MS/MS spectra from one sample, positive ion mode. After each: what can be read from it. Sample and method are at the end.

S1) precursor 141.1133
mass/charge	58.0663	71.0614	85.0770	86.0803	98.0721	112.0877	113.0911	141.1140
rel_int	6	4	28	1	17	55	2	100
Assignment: [M+H]+, C6H12N4, C1N2CN3CN1CN(C2)C3, Methenamine [level 2]. Compound class: Triazinanes. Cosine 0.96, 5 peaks. Elutes at 97 s.
Fragment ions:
- 58.0663 C3H8N+
- 71.0614 C3H7N2+
- 85.0770 C4H9N2+
- 98.0721 C4H8N3+
- 112.0877 C5H10N3+
- 141.1140 C6H13N4+ (precursor)

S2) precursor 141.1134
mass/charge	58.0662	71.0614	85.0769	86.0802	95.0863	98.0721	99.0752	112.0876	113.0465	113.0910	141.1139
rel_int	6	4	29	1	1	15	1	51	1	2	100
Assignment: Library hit: Methenamine; C6H12N4; [M+H]+; C1N2CN3CN1CN(C2)C3. Compound class: Triazinanes. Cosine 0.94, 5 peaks. Elutes at 76 s.
Fragment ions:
- 58.0662 C3H8N+
- 71.0614 C3H7N2+
- 85.0769 C4H9N2+
- 98.0721 C4H8N3+
- 112.0876 C5H10N3+
- 141.1139 C6H13N4+ (precursor)

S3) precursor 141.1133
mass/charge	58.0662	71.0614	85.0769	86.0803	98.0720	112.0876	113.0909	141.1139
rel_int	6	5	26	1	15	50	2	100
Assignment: Neutral formula C6H12N4 ([M+H]+); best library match Methenamine, SMILES C1N2CN3CN1CN(C2)C3. Belongs to Triazinanes. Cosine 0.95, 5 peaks. Elutes at 34 s.
Fragment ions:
- 58.0662 C3H8N+
- 71.0614 C3H7N2+
- 85.0769 C4H9N2+
- 98.0720 C4H8N3+
- 112.0876 C5H10N3+
- 141.1139 C6H13N4+ (precursor)

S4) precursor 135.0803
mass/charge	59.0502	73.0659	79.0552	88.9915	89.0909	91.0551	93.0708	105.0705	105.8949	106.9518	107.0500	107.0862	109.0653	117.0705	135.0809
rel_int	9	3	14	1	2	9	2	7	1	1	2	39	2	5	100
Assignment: C9H10O, [M+H]+: Cinnamic alcohol or an isomer (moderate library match). OCC=Cc1ccccc1. Class: Cinnamyl alcohols. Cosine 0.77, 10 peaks. Elutes at 100 s.
Fragment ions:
- 59.0502 C3H7O+
- 79.0552 C6H7+
- 91.0551 C7H7+
- 93.0708 C7H9+
- 105.0705 C8H9+
- 107.0500 C7H7O+
- 107.0862 C8H11+
- 109.0653 C7H9O+
- 117.0705 C9H9+
- 135.0809 C9H11O+ (precursor)

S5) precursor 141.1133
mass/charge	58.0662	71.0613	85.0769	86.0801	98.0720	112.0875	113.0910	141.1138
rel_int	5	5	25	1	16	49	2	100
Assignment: Methenamine, C6H12N4, [M+H]+, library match (level 2). SMILES C1N2CN3CN1CN(C2)C3. Compound class: Organoheterocyclic compounds > Triazinanes. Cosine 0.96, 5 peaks. Elutes at 24 s.
Fragment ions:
- 58.0662 C3H8N+
- 71.0613 C3H7N2+
- 85.0769 C4H9N2+
- 98.0720 C4H8N3+
- 112.0875 C5H10N3+
- 141.1138 C6H13N4+ (precursor)

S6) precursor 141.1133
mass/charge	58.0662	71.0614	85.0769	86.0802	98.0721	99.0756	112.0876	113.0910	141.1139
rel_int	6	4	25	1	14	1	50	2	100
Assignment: Putatively Methenamine (C6H12N4, [M+H]+): C1N2CN3CN1CN(C2)C3. (Organoheterocyclic compounds / Triazinanes). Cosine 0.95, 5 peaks. Elutes at 66 s.
Fragment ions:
- 58.0662 C3H8N+
- 71.0614 C3H7N2+
- 85.0769 C4H9N2+
- 98.0721 C4H8N3+
- 112.0876 C5H10N3+
- 141.1139 C6H13N4+ (precursor)

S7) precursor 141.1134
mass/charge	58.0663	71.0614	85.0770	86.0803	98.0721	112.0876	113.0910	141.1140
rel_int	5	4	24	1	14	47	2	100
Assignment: Neutral formula C6H12N4 ([M+H]+); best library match Methenamine, SMILES C1N2CN3CN1CN(C2)C3. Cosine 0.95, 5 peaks. Elutes at 13 s.
Fragment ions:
- 58.0663 C3H8N+
- 71.0614 C3H7N2+
- 85.0770 C4H9N2+
- 98.0721 C4H8N3+
- 112.0876 C5H10N3+
- 141.1140 C6H13N4+ (precursor)

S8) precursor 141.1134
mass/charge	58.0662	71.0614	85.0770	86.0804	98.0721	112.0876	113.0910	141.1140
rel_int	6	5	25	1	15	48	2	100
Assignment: [M+H]+ of Methenamine (C6H12N4); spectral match. C1N2CN3CN1CN(C2)C3. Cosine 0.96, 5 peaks. Elutes at 56 s.
Fragment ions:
- 58.0662 C3H8N+
- 71.0614 C3H7N2+
- 85.0770 C4H9N2+
- 98.0721 C4H8N3+
- 112.0876 C5H10N3+
- 141.1140 C6H13N4+ (precursor)

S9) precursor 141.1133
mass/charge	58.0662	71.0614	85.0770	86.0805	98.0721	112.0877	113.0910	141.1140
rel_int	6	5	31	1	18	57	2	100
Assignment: [M+H]+, C6H12N4, C1N2CN3CN(C2)CN1C3, Methenamine [level 2]. Compound class: Organoheterocyclic compounds / Triazinanes. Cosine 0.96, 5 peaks. Elutes at 87 s.
Fragment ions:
- 58.0662 C3H8N+
- 71.0614 C3H7N2+
- 85.0770 C4H9N2+
- 98.0721 C4H8N3+
- 112.0877 C5H10N3+
- 141.1140 C6H13N4+ (precursor)

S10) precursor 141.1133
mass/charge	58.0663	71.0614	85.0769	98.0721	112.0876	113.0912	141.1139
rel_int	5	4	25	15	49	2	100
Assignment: Putatively Methenamine (C6H12N4, [M+H]+): C1N2CN3CN1CN(C2)C3. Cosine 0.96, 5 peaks. Elutes at 3 s.
Fragment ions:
- 58.0663 C3H8N+
- 71.0614 C3H7N2+
- 85.0769 C4H9N2+
- 98.0721 C4H8N3+
- 112.0876 C5H10N3+
- 141.1139 C6H13N4+ (precursor)

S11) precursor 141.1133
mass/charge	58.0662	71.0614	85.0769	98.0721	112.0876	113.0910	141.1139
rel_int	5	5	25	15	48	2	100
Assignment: [M+H]+ of Methenamine (C6H12N4); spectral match. C1N2CN3CN1CN(C2)C3. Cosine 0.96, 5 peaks. Elutes at 45 s.
Fragment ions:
- 58.0662 C3H8N+
- 71.0614 C3H7N2+
- 85.0769 C4H9N2+
- 98.0721 C4H8N3+
- 112.0876 C5H10N3+
- 141.1139 C6H13N4+ (precursor)

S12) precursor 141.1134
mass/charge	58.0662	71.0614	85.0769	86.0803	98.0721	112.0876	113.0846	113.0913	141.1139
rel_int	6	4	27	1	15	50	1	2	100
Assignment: Methenamine, C6H12N4, [M+H]+, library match (level 2). SMILES C1N2CN3CN1CN(C2)C3. Belongs to Organoheterocyclic compounds / Triazinanes. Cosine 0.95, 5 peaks. Elutes at 108 s.
Fragment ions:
- 58.0662 C3H8N+
- 71.0614 C3H7N2+
- 85.0769 C4H9N2+
- 98.0721 C4H8N3+
- 112.0876 C5H10N3+
- 141.1139 C6H13N4+ (precursor)

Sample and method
Mass spectrometer: Q Exactive
Preparation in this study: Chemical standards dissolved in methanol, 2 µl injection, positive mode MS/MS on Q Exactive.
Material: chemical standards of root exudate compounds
Extract: methanol
Run type: standard
Method: positive mode MS/MS, Q Exactive, 2 µl injection
Title: Library of exudate compounds
Tags: Exudates, compounds, LCMS
MassIVE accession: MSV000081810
